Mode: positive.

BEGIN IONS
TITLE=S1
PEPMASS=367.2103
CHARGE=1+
93.0697 12 C7H9+
109.1015 26 C8H13+
119.0857 26 C9H11+
133.1014 14 C10H13+
137.0961 29 C9H13O+
195.1013 31 C11H15O3+
199.1481 12 C15H19+
239.1792 16 C18H23+
249.1635 12 C19H21+
257.1895 16 C18H25O+
267.1740 86 C19H23O+
285.1844 100 C19H25O2+ (loss of CH6O4)
295.1706 13
303.1945 20 C19H27O3+ (loss of CH2O2 + H2O)
313.1792 50 C20H25O3+ (loss of 3 H2O)
331.1900 47 C20H27O4+ (loss of 2 H2O)
349.2005 95 C20H29O5+ (loss of H2O)
367.2114 40 C20H31O6+ precursor
END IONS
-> Ion formula C20H31O6+; adduct and structure open. Estimated probability 1.00. It comes off at 3.5 min.

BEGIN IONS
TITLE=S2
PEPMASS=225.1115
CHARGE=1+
85.0284 86 C4H5O2+
93.0698 17 C7H9+
113.9636 19
121.0647 32 C8H9O+
123.1168 100 C9H15+
135.0804 21 C9H11O+ (loss of C3H6O3)
137.0961 18 C9H13O+ (loss of C3H4O3)
141.9211 17
141.9587 20
143.9192 20
159.9691 19
161.0961 46 C11H13O+ (loss of CH2O2 + H2O)
165.0547 36 C9H9O3+ (loss of C3H8O)
165.0910 24 C10H13O2+ (loss of C2H4O2)
181.0858 30 C10H13O3+ (loss of C2H4O)
207.1014 83 C12H15O3+ (loss of H2O)
207.1373 19
225.1118 57 C12H17O4+ precursor
END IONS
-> Ion C12H17O4+, likely [M+H]+ of C12H16O4; structure open. Estimated probability 0.90. It comes off at 3.5 min.
Chance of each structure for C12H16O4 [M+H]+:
- 0.08 CC=CC1OC2CC(C)OC(=O)C2=CC1O
- 0.05 CCC=CC1OC2C(=CC1O)C(=O)OC2C
- 0.04 CC(O)C(O)C=C1OC(=O)C2=C1CCCC2
- 0.83 none of these

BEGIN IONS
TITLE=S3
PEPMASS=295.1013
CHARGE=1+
57.0338 33 C3H5O+
61.0287 10 C2H5O2+
69.0336 23 C4H5O+
71.0128 2
73.0284 100 C3H5O2+
85.0284 43 C4H5O2+
91.0389 2
97.0284 68 C5H5O2+
99.0441 3
109.0290 2
115.0389 73 C5H7O3+
127.0388 12 C6H7O3+
133.0492 11 C5H9O4+
145.0498 14 C6H9O4+
213.0211 2
END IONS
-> Ion formula C11H19O9+; adduct and structure open. Estimated probability 1.00. It comes off at 3.4 min.

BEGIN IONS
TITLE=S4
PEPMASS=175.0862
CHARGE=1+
106.9919 9
112.0279 5
123.0231 4
125.0025 15
130.0651 100 C9H8N+ (loss of CH3NO)
132.0807 2
133.1013 2
133.9269 9
135.0229 7
151.9375 17
152.0706 15
153.0339 2
158.0028 6
158.0597 8 C10H8NO+ (loss of NH3)
175.0871 4 C10H11N2O+ precursor
END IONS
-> Ion C10H11N2O+, likely [M+H]+ of C10H10N2O; structure open. Estimated probability 0.92. It comes off at 3.4 min.
Chance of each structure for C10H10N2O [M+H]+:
- 0.30 indole-3-acetamide, NC(=O)Cc1c[nH]c2ccccc12
- 0.09 N-(1H-indol-3-ylmethyl)formamide, O=CNCc1c[nH]c2ccccc12
- 0.61 none of these

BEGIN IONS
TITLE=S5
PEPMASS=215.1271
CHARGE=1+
55.0182 3
57.0338 3
81.0698 3
95.0855 8 C7H11+
97.0647 100 C6H9O+
123.0803 28 C8H11O+ (loss of C3H8O3)
129.0545 5 C6H9O3+ (loss of C5H10O)
141.0909 11 C8H13O2+ (loss of C3H6O2)
149.9404 2
215.1275 30 C11H19O4+ precursor
END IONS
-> Ion C11H19O4+, likely [M+H]+ of C11H18O4; structure open. Estimated probability 0.73. It comes off at 3.4 min.

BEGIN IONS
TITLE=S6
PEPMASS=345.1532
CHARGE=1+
69.0336 6 C4H5O+
72.0808 5
85.0284 2
86.0966 7
95.0857 3
97.0284 10 C5H5O2+
109.0284 8 C6H5O2+
109.1011 21 C8H13+
127.0392 10 C6H7O3+
137.0961 100 C9H13O+
155.1064 17 C9H15O2+
165.0911 74 C10H13O2+
183.1013 6 C10H15O3+
185.1655 8
201.1114 5 C10H17O4+
END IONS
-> Ion formula C16H25O8+; adduct and structure open. Estimated probability 0.98. It comes off at 3.5 min.

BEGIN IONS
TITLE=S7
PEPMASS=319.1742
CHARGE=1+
57.0340 5 C3H5O+
67.0544 17 C5H7+
79.0543 5 C6H7+
81.0697 6 C6H9+
83.0856 6 C6H11+
97.1011 58 C7H13+
107.0853 18 C8H11+
109.1010 6 C8H13+
115.0867 17
125.0961 100 C8H13O+
135.0234 5
135.0805 6 C9H11O+
153.0910 7 C9H13O2+
171.1018 25 C9H15O3+
189.1121 94 C9H17O4+
215.0357 6
227.1273 9 C12H19O4+ (loss of C3H8O3)
273.0388 15
END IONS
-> Ion C15H27O7+, likely [M+H]+ of C15H26O7; structure open. Estimated probability 0.94. It comes off at 3.6 min.

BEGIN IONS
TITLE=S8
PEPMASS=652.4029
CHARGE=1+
70.0652 25 C4H8N+
85.0282 4 C4H5O2+
96.0808 4 C6H10N+
120.0807 6 C8H10N+
161.0959 6 C11H13O+
161.1322 9 C12H17+
165.0909 5 C10H13O2+
255.2104 15 C19H27+
273.2209 82 C19H29O+
383.2936 61 C26H39O2+
394.3095 5 C27H40NO+
412.3202 83 C27H42NO2+
430.3309 100 C27H44NO3+
472.3416 12 C29H46NO4+
490.3518 7 C29H48NO5+
574.3741 4 C33H52NO7+ (loss of C2H6O3)
592.3833 88 C33H54NO8+ (loss of C2H4O2)
652.4045 9 C35H58NO10+ precursor
END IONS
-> Ion C35H58NO10+, likely [M+H]+ of C35H57NO10; structure open. Estimated probability 0.94. It comes off at 3.4 min.
Chance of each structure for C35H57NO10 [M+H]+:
- 0.11 CC(=O)OC1CC(CO)CNC12OC1CC3C4CCC5CC(OC6OC(CO)C(O)C(O)C6O)CCC5(C)C4CCC3(C)C1C2C (in silico)
- 0.89 none of these

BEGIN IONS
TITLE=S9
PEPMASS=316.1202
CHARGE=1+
126.0219 6 C2H8NO3S+
145.1013 2
149.0961 100 C10H13O+
163.1117 49 C11H15O+
165.1274 4
191.1064 15 C12H15O2+
316.1208 7 C14H22NO5S+ precursor
END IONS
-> Ion formula C14H22NO5S+; adduct and structure open. Estimated probability 0.95. It comes off at 3.4 min.

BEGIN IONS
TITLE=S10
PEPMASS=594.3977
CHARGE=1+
112.0757 16 C6H10NO+
255.2108 21 C19H27+
273.2205 2
435.2735 6 C25H39O6+
576.3889 100 C33H54NO7+ (loss of H2O)
END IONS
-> Ion C33H56NO8+, likely [M+H]+ of C33H55NO8; structure open. Estimated probability 0.89. It comes off at 3.4 min.
Chance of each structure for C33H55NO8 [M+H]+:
- 0.12 CC1CNC2(OC3CC4C5CCC6CC(OC7OC(CO)C(O)C(O)C7O)CCC6(C)C5CCC4(C)C3C2C)C(O)C1 (in silico)
- 0.88 none of these

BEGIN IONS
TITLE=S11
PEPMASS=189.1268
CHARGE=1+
69.0337 2
105.0698 1
119.0854 4 C9H11+ (loss of C4H6O)
131.0856 1
133.1010 1
143.0854 2
145.1012 11 C11H13+ (loss of C2H4O)
147.0806 4 C10H11O+ (loss of C3H6)
147.1168 8 C11H15+ (loss of C2H2O)
149.0120 2
156.0934 11 C12H12+•
159.1167 10 C12H15+ (loss of CH2O)
161.0967 2
161.1326 2
164.9846 4
171.1167 51 C13H15+ (loss of H2O)
174.1033 4
189.1273 100 C13H17O+ precursor
END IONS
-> Ion formula C13H17O+; adduct and structure open. Estimated probability 1.00. It comes off at 3.5 min.

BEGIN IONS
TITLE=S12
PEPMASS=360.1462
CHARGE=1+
126.0218 22 C2H8NO3S+
135.0803 18 C9H11O+
147.0803 17 C10H11O+
151.0752 11 C9H11O2+
157.1012 11 C12H13+
163.1115 11 C11H15O+
171.1167 11 C13H15+
175.1116 69 C12H15O+
189.1272 100 C13H17O+
191.1429 25 C13H19O+
193.1224 10 C12H17O2+
199.1117 11 C14H15O+
207.1376 16 C13H19O2+
217.1221 59 C14H17O2+
286.0740 17 C12H16NO5S+ (loss of C4H10O)
314.1416 9 C15H24NO4S+ (loss of CH2O2)
324.1265 8 C16H22NO4S+ (loss of 2 H2O)
342.1364 38 C16H24NO5S+ (loss of H2O)
END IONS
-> Ion formula C16H26NO6S+; adduct and structure open. Estimated probability 0.98. It comes off at 3.5 min.

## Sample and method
Organism: Ursus arctos
Instrument: Q Exactive
Study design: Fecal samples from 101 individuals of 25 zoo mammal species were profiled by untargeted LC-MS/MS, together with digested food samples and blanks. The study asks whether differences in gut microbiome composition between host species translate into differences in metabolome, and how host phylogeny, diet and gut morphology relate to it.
Extract: 50% methanol
Material: feces
Method: LC-MS/MS, Q Exactive, DDA
Dataset: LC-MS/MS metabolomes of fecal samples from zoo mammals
